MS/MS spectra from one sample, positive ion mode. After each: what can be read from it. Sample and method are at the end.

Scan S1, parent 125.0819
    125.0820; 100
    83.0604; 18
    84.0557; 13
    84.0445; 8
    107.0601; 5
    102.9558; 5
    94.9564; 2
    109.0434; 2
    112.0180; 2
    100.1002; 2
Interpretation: Composition C5H9N4+; not identified further. Confidence 1.00. Elutes at 11.4 min.
Annotated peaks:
- 125.0820 = C5H9N4+ precursor
- 84.0557 = C3H6N3+ (C2H3N lost)
- 83.0604 = C4H7N2+ (CH2N2 lost)

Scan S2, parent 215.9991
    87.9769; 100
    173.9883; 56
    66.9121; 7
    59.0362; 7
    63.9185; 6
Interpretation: Unknown. Elutes at 11.5 min.

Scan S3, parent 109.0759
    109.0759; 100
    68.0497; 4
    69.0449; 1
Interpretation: Composition C6H9N2+; not identified further. Confidence 1.00. Elutes at 11.7 min.
Annotated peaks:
- 109.0759 = C6H9N2+ precursor
- 69.0449 = C3H5N2+ (C3H4 lost)
- 68.0497 = C4H6N+ (C2H3N lost)

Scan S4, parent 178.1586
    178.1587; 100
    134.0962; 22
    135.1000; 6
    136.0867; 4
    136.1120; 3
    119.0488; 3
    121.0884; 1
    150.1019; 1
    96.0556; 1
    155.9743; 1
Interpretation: Composition C12H20N+; not identified further. Confidence 0.99. Elutes at 11.7 min.
Annotated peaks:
- 178.1587 = C12H20N+ precursor
- 136.1120 = C9H14N+ (C3H6 lost)
- 134.0962 = C9H12N+ (C3H8 lost)

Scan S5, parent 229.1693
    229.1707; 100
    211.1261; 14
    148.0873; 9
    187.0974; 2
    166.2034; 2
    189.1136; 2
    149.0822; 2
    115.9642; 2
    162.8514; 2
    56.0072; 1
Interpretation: Unassigned. Elutes at 11.8 min.

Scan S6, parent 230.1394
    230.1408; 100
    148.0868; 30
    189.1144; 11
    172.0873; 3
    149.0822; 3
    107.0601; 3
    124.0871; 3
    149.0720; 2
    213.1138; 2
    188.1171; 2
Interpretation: Composition C12H16N5+; not identified further. Likely class: Diazines. Confidence 1.00. Elutes at 11.8 min.
Annotated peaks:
- 230.1408 = C12H16N5+ precursor
- 213.1138 = C12H13N4+ (NH3 lost)
- 188.1171 = C11H14N3+ (CH2N2 lost)
- 172.0873 = C10H10N3+ (C2H6N2 lost)
- 149.0822 = C7H9N4+ (C5H7N lost)
- 148.0868 = C8H10N3+ (C4H6N2 lost)
- 124.0871 = C6H10N3+ (C6H6N2 lost)
- 107.0601 = C6H7N2+ (C6H9N3 lost)

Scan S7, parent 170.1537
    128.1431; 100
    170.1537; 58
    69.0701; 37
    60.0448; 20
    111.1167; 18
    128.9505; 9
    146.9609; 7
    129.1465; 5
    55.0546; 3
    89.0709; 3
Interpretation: Composition C10H20NO+; not identified further. Confidence 1.00. Elutes at 11.8 min.
Annotated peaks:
- 170.1537 = C10H20NO+ precursor
- 128.1431 = C8H18N+ (C2H2O lost)
- 111.1167 = C8H15+ (C2H5NO lost)
- 69.0701 = C5H9+ (C5H11NO lost)
- 60.0448 = C2H6NO+ (C8H14 lost)

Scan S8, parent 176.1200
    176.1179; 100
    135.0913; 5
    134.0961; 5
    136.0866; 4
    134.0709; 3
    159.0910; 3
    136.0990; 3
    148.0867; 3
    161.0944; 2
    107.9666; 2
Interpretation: Composition C10H14N3+; not identified further. Confidence 0.92. Elutes at 11.8 min.
Annotated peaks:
- 176.1179 = C10H14N3+ precursor
- 161.0944 = C9H11N3+•
- 159.0910 = C10H11N2+ (NH3 lost)
- 148.0867 = C8H10N3+ (C2H4 lost)
- 136.0990 = C8H12N2+•
- 136.0866 = C7H10N3+ (C3H4 lost)
- 135.0913 = C8H11N2+ (C2H3N lost)
- 134.0961 = C9H12N+ (CH2N2 lost)
- 134.0709 = C7H8N3+ (C3H6 lost)

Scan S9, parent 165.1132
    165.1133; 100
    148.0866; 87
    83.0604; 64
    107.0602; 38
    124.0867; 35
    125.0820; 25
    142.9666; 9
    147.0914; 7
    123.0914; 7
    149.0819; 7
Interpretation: Composition C8H13N4+; not identified further. Confidence 1.00. Elutes at 11.8 min.
Annotated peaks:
- 165.1133 = C8H13N4+ precursor
- 149.0819 = C7H9N4+ (CH4 lost)
- 148.0866 = C8H10N3+ (NH3 lost)
- 125.0820 = C5H9N4+ (C3H4 lost)
- 124.0867 = C6H10N3+ (C2H3N lost)
- 123.0914 = C7H11N2+ (CH2N2 lost)
- 107.0602 = C6H7N2+ (C2H6N2 lost)
- 83.0604 = C4H7N2+ (C4H6N2 lost)

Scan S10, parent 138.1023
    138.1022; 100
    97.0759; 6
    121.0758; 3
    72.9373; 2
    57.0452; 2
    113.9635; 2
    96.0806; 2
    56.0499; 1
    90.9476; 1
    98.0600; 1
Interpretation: Composition C7H12N3+; not identified further. Confidence 1.00. Elutes at 11.8 min.
Annotated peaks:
- 138.1022 = C7H12N3+ precursor
- 121.0758 = C7H9N2+ (NH3 lost)
- 97.0759 = C5H9N2+ (C2H3N lost)
- 96.0806 = C6H10N+ (CH2N2 lost)
- 57.0452 = C2H5N2+ (C5H7N lost)
- 56.0499 = C3H6N+ (C4H6N2 lost)

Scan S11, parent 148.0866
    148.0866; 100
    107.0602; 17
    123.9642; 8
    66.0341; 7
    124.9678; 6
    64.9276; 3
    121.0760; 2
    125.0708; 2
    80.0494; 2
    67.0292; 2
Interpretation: Composition C8H10N3+; not identified further. May be an in-source fragment. Confidence 1.00. Elutes at 11.8 min.
Annotated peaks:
- 148.0866 = C8H10N3+ precursor
- 121.0760 = C7H9N2+ (HCN lost)
- 107.0602 = C6H7N2+ (C2H3N lost)
- 80.0494 = C5H6N+ (C3H4N2 lost)
- 67.0292 = C3H3N2+ (C5H7N lost)
- 66.0341 = C4H4N+ (C4H6N2 lost)

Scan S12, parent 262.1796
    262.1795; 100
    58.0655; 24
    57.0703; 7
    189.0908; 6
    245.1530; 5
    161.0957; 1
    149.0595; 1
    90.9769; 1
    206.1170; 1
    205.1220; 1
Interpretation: Composition C16H24NO2+; not identified further. Confidence 1.00. Elutes at 11.8 min.
Annotated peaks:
- 262.1795 = C16H24NO2+ precursor
- 245.1530 = C16H21O2+ (NH3 lost)
- 206.1170 = C12H16NO2+ (C4H8 lost)
- 189.0908 = C12H13O2+ (C4H11N lost)
- 161.0957 = C11H13O+ (C5H11NO lost)
- 149.0595 = C9H9O2+ (C7H15N lost)
- 58.0655 = C3H8N+
- 57.0703 = C4H9+

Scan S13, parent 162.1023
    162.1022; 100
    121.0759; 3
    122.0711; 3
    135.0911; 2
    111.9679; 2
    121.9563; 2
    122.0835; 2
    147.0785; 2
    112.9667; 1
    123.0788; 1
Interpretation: Composition C9H12N3+; not identified further. Confidence 0.96. Elutes at 11.8 min.
Annotated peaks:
- 162.1022 = C9H12N3+ precursor
- 147.0785 = C8H9N3+•
- 135.0911 = C8H11N2+ (HCN lost)
- 123.0788 = C6H9N3+•
- 122.0835 = C7H10N2+•
- 122.0711 = C6H8N3+ (C3H4 lost)
- 121.0759 = C7H9N2+ (C2H3N lost)

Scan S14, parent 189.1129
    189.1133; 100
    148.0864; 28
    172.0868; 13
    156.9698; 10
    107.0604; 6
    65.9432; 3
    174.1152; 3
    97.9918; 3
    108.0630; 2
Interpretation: Composition C10H13N4+; not identified further. Confidence 1.00. Elutes at 11.9 min.
Annotated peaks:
- 189.1133 = C10H13N4+ precursor
- 172.0868 = C10H10N3+ (NH3 lost)
- 148.0864 = C8H10N3+ (C2H3N lost)
- 107.0604 = C6H7N2+ (C4H6N2 lost)

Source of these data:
Organism or sample type: Rattus
Instrument: Q Exactive
Preparation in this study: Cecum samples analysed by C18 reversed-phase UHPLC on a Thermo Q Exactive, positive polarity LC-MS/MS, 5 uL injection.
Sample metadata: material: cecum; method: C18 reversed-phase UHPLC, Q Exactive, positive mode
Title: SEED - Rat Cecum
Tags: SEED, CMI, rat, cecum
